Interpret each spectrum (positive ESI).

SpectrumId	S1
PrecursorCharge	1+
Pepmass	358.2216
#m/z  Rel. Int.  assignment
358.2220  100  C18H32NO6+ (precursor)
299.1484  8  C15H23O6+ (C3H9N lost)
281.1379  3  C15H21O5+ (C3H11NO lost)
253.1430  10  C14H21O4+ (C4H11NO2 lost)
215.1274  1  C11H19O4+ (C7H13NO2 lost)
197.1172  2  C11H17O3+ (C7H15NO3 lost)
179.1065  12  C11H15O2+ (C7H17NO4 lost)
169.1223  2  C10H17O2+ (C8H15NO4 lost)
164.1070  2  C10H14NO+ (C8H18O5 lost)
161.0960  4  C11H13O+ (C7H19NO5 lost)
151.1117  13  C10H15O+
144.1019  2  C7H14NO2+
137.0962  1  C9H13O+
135.1169  2  C10H15+
133.1012  13  C10H13+
123.1167  1
119.0855  4  C9H11+
109.1011  3  C8H13+
107.0854  1  C8H11+
105.0697  1
103.0389  3  C4H7O3+
93.0698  1
91.0541  1  C7H7+
89.0596  3  C4H9O2+
85.0283  22  C4H5O2+
81.0698  1
67.0544  1
60.0810  10  C3H10N+
59.0494  1
Assignment: CAR 11:2;O2, C18H31NO6, [M+H]+; acylcarnitine by its class-specific fragments. Eluted at 624 s.

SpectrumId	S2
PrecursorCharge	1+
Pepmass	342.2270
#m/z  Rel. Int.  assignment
342.2271  100  C18H32NO5+ (precursor)
283.1537  3  C15H23O5+ (C3H9N lost)
199.1328  1  C11H19O3+ (C7H13NO2 lost)
183.1130  2
181.1222  13  C11H17O2+ (C7H15NO3 lost)
163.1117  13  C11H15O+ (C7H17NO4 lost)
153.1273  7  C10H17O+ (C8H15NO4 lost)
145.1011  8  C11H13+ (C7H19NO5 lost)
144.1019  2  C7H14NO2+ (C11H18O3 lost)
139.1118  5  C9H15O+
137.1324  2  C10H17+
135.1168  8  C10H15+
123.0804  2  C8H11O+
121.1011  9  C9H13+
119.0855  3  C9H11+
109.1010  1  C8H13+
107.0856  2  C8H11+
105.0699  1  C8H9+
97.0648  1  C6H9O+
95.0855  8  C7H11+
93.0699  2  C7H9+
85.0284  14  C4H5O2+
83.0856  1  C6H11+
81.0699  4  C6H9+
81.0335  1
79.0541  1  C6H7+
71.0492  5  C4H7O+
69.0700  1  C5H9+
67.0542  1  C5H7+
60.0810  10  C3H10N+
Assignment: [M+H]+ of CAR 11:2;O, C18H31NO5 (rule-based lipid annotation). Eluted at 627 s.

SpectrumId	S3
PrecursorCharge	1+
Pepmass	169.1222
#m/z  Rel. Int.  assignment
169.1213  15  C10H17O2+ (precursor)
151.1118  31  C10H15O+ (H2O lost)
151.0754  58
151.0393  3
146.9616  3
143.0704  10
141.0909  10  C8H13O2+ (C2H4 lost)
141.0690  5
133.1011  29  C10H13+ (2 H2O lost)
133.0647  10
125.0596  46  C7H9O2+ (C3H8 lost)
123.1167  70  C9H15+ (CH2O2 lost)
123.0804  100  C8H11O+ (C2H6O lost)
123.0555  6
113.0597  10  C6H9O2+ (C4H8 lost)
111.0800  5  C7H11O+ (C3H6O lost)
111.0443  4  C6H7O2+ (C4H10 lost)
109.1013  24  C8H13+ (C2H4O2 lost)
109.0648  83  C7H9O+ (C3H8O lost)
107.0855  20  C8H11+ (C2H6O2 lost)
107.0493  3
105.0698  23  C8H9+ (C2H8O2 lost)
100.0758  10
99.0443  7  C5H7O2+ (C5H10 lost)
97.0649  10  C6H9O+ (C4H8O lost)
95.0855  47  C7H11+ (C3H6O2 lost)
95.0493  5  C6H7O+ (C4H10O lost)
93.0700  9  C7H9+ (C3H8O2 lost)
91.0542  9  C7H7+ (C3H10O2 lost)
81.0699  44  C6H9+ (C4H8O2 lost)
79.0543  5  C6H7+ (C4H10O2 lost)
71.0492  5  C4H7O+ (C6H10O lost)
69.0701  6  C5H9+ (C5H8O2 lost)
67.0544  14  C5H7+ (C5H10O2 lost)
55.0544  5  C4H7+ (C6H10O2 lost)
55.0183  6  C3H3O+ (C7H14O lost)
Assignment: Ion formula C10H17O2+; adduct and structure open. Confidence 1.00. Eluted at 627 s.

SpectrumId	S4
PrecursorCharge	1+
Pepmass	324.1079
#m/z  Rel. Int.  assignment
324.1076  7  C15H18NO7+ (precursor)
306.0971  13  C15H16NO6+ (H2O lost)
300.3165  3
288.0868  9  C15H14NO5+ (2 H2O lost)
278.1406  4
260.1278  9
244.0965  6  C14H14NO3+ (CH4O4 lost)
227.1078  7
213.0782  4
190.0863  16  C11H12NO2+ (C4H6O5 lost)
186.0194  5
183.1128  6
172.0754  9  C11H10NO+ (C4H8O6 lost)
160.0756  11  C10H10NO+ (C5H8O6 lost)
148.0757  100  C9H10NO+ (C6H8O6 lost)
141.0698  14  C11H9+ (C4H9NO7 lost)
141.0179  6  C6H5O4+ (C9H13NO3 lost)
92.0810  5
85.0281  4  C4H5O2+
66.9224  3
Assignment: Likely formula C15H17NO7 ([M+H]+, ion C15H18NO7+). Confidence 0.99. Eluted at 629 s.
Ranked candidates for C15H17NO7 [M+H]+: Cn1cc(OC2OC(C(=O)O)C(O)C(O)C2O)c2ccccc21 5%; COc1ccc2c(ccn2C2OC(C(=O)O)C(O)C(O)C2O)c1 (in silico) 5%; not listed 90%

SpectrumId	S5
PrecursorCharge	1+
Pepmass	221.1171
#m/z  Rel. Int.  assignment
221.1171  95  C13H17O3+ (precursor)
203.1430  24
203.1066  29  C13H15O2+ (H2O lost)
203.0699  6
193.1585  35
193.0858  5  C11H13O3+ (C2H4 lost)
185.1322  14
185.0960  8  C13H13O+ (2 H2O lost)
179.0701  5  C10H11O3+ (C3H6 lost)
175.1473  17
175.1117  100  C12H15O+ (CH2O2 lost)
175.0762  9  C11H11O2+ (C2H6O lost)
165.0910  6  C10H13O2+ (C3H4O lost)
165.0546  7  C9H9O3+ (C4H8 lost)
161.1325  38
161.0962  13  C11H13O+ (C2H4O2 lost)
161.0601  12  C10H9O2+ (C3H8O lost)
159.1166  6  C12H15+ (CH2O3 lost)
157.1016  9  C12H13+ (CH2O2 + H2O lost)
151.0752  8  C9H11O2+ (C4H6O lost)
147.1167  8  C11H15+ (C2H2O3 lost)
147.0802  9  C10H11O+ (C3H6O2 lost)
143.0855  5  C11H11+ (C2H6O3 lost)
137.0962  10  C9H13O+ (C4H4O2 lost)
134.0965  5
133.1011  35  C10H13+ (C3H4O3 lost)
121.1012  6  C9H13+ (C4H4O3 lost)
119.0856  14  C9H11+ (C4H6O3 lost)
107.0855  8  C8H11+ (C5H6O3 lost)
105.0701  10  C8H9+ (C5H8O3 lost)
95.0855  6  C7H11+ (C6H6O3 lost)
93.0699  9  C7H9+ (C6H8O3 lost)
91.0542  5  C7H7+ (C6H10O3 lost)
81.0698  7  C6H9+ (C7H8O3 lost)
69.0700  5  C5H9+ (C8H8O3 lost)
55.0181  10  C3H3O+ (C10H14O2 lost)
Assignment: Ion formula C13H17O3+; adduct and structure open. Confidence 1.00. Eluted at 630 s.

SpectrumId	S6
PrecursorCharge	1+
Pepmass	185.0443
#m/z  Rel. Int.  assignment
157.0131  35  C6H5O5+ (C2H4 lost)
139.1118  3
139.0025  100
129.0181  5  C5H5O4+ (C3H4O lost)
126.0914  2
121.1010  2
111.0076  24  C5H3O3+ (C3H6O2 lost)
68.9972  5  C3HO2+ (C5H8O3 lost)
Assignment: Ion formula C8H9O5+; adduct and structure open. Confidence 1.00. Eluted at 631 s.
Ranked candidates: 3-ethoxycarbonylpent-2-enedioic acid, CCOC(=O)C(=CC(=O)O)CC(=O)O as [M+H-H2O]+ 25%; ethyl 2-(2,5-dioxofuran-3-yl)acetate, CCOC(=O)CC1=CC(=O)OC1=O as [M+H]+ 18%; Ethyl aconitate, CCOC(=O)C=C(CC(=O)O)C(=O)O as [M+H-H2O]+ 13%; ethyl (2E)-2-(4-hydroxy-5-oxofuran-2-ylidene)acetate, CCOC(=O)C=C1C=C(O)C(=O)O1 as [M+H]+ 4%; not listed 40%

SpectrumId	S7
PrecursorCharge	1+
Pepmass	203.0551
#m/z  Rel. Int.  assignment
185.1325  6
185.0962  17
185.0447  8  C8H9O5+ (H2O lost)
176.0703  6
175.1116  18
175.0750  4
163.0628  7
161.1319  3
161.0959  7
161.0596  5
159.1171  7
157.1012  38
157.0495  78  C7H9O4+ (CH2O2 lost)
157.0132  76  C6H5O5+ (C2H6O lost)
147.1173  4
147.0803  5
145.0651  2
143.0857  9
139.0026  100
135.0439  3
133.1012  5
133.0496  44  C5H9O4+ (C3H2O2 lost)
131.0855  5
129.0697  6
129.0182  23  C5H5O4+ (C3H6O2 lost)
119.0855  5
119.0489  3
117.0697  4
115.0390  4  C5H7O3+ (C3H4O3 lost)
111.0076  15  C5H3O3+ (C3H8O3 lost)
107.0857  2
105.0698  3
105.0182  13  C3H5O4+ (C5H6O2 lost)
91.0544  3
68.9972  6  C3HO2+ (C5H10O4 lost)
55.0181  4
Assignment: Likely formula C8H10O6 ([M+H]+, ion C8H11O6+). Confidence 0.90. Eluted at 631 s.
Ranked candidates for C8H10O6 [M+H]+: Ethyl aconitate, CCOC(=O)C=C(CC(=O)O)C(=O)O 24%; 3-ethoxycarbonylpent-2-enedioic acid, CCOC(=O)C(=CC(=O)O)CC(=O)O 5%; CCOC(=O)CC(=O)CC(=O)C(=O)O (in silico) 5%; 2-(3-ethoxy-3-oxopropylidene)propanedioic acid, CCOC(=O)CC=C(C(=O)O)C(=O)O 3%; not listed 63%

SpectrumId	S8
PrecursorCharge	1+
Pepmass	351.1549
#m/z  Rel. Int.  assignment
351.1542  100  C17H23N2O6+ (precursor)
336.1301  1
333.1441  40  C17H21N2O5+ (H2O lost)
327.3365  1
315.1331  3  C17H19N2O4+ (2 H2O lost)
305.1495  15  C16H21N2O4+ (CH2O2 lost)
289.1545  7  C16H21N2O3+ (CH2O3 lost)
287.1390  3  C16H19N2O3+ (CH2O2 + H2O lost)
271.1440  2  C16H19N2O2+ (CH4O4 lost)
261.1600  3  C15H21N2O2+ (C2H2O4 lost)
251.0662  15  C11H11N2O5+ (C6H12O lost)
243.1487  1
237.0495  3
223.0930  1
223.0712  2  C10H11N2O4+ (C7H12O2 lost)
221.0553  13  C10H9N2O4+ (C7H14O2 lost)
219.0398  2  C10H7N2O4+ (C7H16O2 lost)
205.0596  2
177.0662  8  C9H9N2O2+ (C8H14O4 lost)
175.0496  1
159.1175  2  C12H15+ (C5H8N2O6 lost)
149.0707  3  C8H9N2O+
145.1009  1
92.0803  2
53.9003  1
Assignment: Ion formula C17H23N2O6+; adduct and structure open. Confidence 0.98. Eluted at 632 s.

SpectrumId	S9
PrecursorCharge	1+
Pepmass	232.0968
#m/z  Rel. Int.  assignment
232.0970  16  C13H14NO3+ (precursor)
214.0890  2
204.1019  4
196.0790  10
190.0897  15
186.0914  100  C12H12NO+ (CH2O2 lost)
174.1279  4
172.0790  73
155.0524  2
152.0709  3
149.0595  2
127.0574  4
118.0320  3
102.0548  3
102.0010  3
97.0649  18  C6H9O+ (C7H5NO2 lost)
84.0443  9  C4H6NO+ (C9H8O2 lost)
74.0058  2
55.0181  2
Assignment: Ion formula C13H14NO3+; adduct and structure open. Confidence 0.98. Eluted at 634 s.
Ranked candidates for C13H13NO3 [M+H]+: Pestallic acid G, CC(=CCC(=O)O)c1cc2cc(N)ccc2o1 11%; 3-(4-hydroxy-2-methylquinolin-3-yl)propanoic acid, Cc1nc2ccccc2c(O)c1CCC(=O)O 8%; not listed 81%

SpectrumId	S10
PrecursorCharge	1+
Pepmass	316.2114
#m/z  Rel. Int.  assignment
316.2115  100  C16H30NO5+ (precursor)
299.1298  2
257.1382  9  C13H21O5+ (C3H9N lost)
239.1280  1
200.1282  1
173.1167  2
155.1065  2  C9H15O2+ (C7H15NO3 lost)
145.0495  3  C6H9O4+ (C10H21NO lost)
144.1020  2
130.0499  1
113.0960  46  C7H13O+
95.0855  23  C7H11+
85.0284  8  C4H5O2+
60.0810  8  C3H10N+
Assignment: Likely formula C16H29NO5 ([M+H]+, ion C16H30NO5+). Confidence 0.89. Eluted at 634 s.

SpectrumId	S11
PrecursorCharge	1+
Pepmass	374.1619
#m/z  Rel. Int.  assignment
374.1628  100  C17H28NO6S+ (precursor)
356.1526  7  C17H26NO5S+ (H2O lost)
338.1422  4  C17H24NO4S+ (2 H2O lost)
328.1568  8  C16H26NO4S+ (CH2O2 lost)
310.1467  10  C16H24NO3S+ (CH2O2 + H2O lost)
292.1354  7
274.1101  5  C12H20NO4S+ (C5H8O2 lost)
270.1696  12  C14H24NO4+ (C3H4O2S lost)
268.1335  2
267.1043  3  C14H19O3S+ (C3H9NO3 lost)
256.1002  2
253.1429  5  C14H21O4+ (C3H7NO2S lost)
252.1591  3  C14H22NO3+ (C3H6O3S lost)
249.0925  3
239.1099  7  C13H19O2S+ (C4H9NO4 lost)
235.1330  23  C14H19O3+ (C3H9NO3S lost)
234.1490  6  C14H20NO2+ (C3H8O4S lost)
217.1226  9  C14H17O2+ (C3H11NO4S lost)
207.1381  19  C13H19O2+ (C4H9NO4S lost)
191.1431  2  C13H19O+ (C4H9NO5S lost)
189.1273  4  C13H17O+ (C4H11NO5S lost)
173.1327  3  C13H17+
171.1171  4  C13H15+
161.1320  2  C12H17+
149.1326  3  C11H17+
147.1165  5  C11H15+
122.0270  50  C3H8NO2S+
107.0855  2
105.0006  2  C3H5O2S+
93.0698  3  C7H9+
92.0800  2
85.0283  8  C4H5O2+
81.0699  3  C6H9+
79.0540  2  C6H7+
76.0215  5  C2H6NS+
67.0543  3  C5H7+
Assignment: Ion formula C17H28NO6S+; adduct and structure open. Class: Carboxylic acids and derivatives. Confidence 0.99. Eluted at 636 s.

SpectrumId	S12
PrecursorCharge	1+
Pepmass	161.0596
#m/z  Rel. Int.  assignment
161.0596  100  C10H9O2+ (precursor)
146.0358  1
143.0850  5
137.9873  1
134.0965  8
133.1012  7
133.0648  9  C9H9O+ (CO lost)
131.0850  1
120.0806  1
119.9563  1
119.0853  10
117.0701  3  C9H9+ (CO2 lost)
115.0546  2  C9H7+ (CH2O2 lost)
105.0698  20  C8H9+ (C2O2 lost)
105.0339  1  C7H5O+ (C3H4O lost)
96.9571  1
93.0697  1
91.0543  6  C7H7+ (C3H2O2 lost)
80.9650  1
79.0542  2  C6H7+ (C4H2O2 lost)
72.0942  1
69.0700  2
68.9829  1
67.0543  1
Assignment: Ion formula C10H9O2+; adduct and structure open. Confidence 1.00. Eluted at 637 s.
Ranked candidates: 2-Methoxycinnamic acid, COc1ccccc1C=CC(=O)O as [M+H-H2O]+ 23%; 6-Methylcoumarin, Cc1ccc2oc(=O)ccc2c1 as [M+H]+ 3%; not listed 74%

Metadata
Species: Homo sapiens
Material: urine
Method: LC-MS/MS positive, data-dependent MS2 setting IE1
Treatment: nonsmokers
Project: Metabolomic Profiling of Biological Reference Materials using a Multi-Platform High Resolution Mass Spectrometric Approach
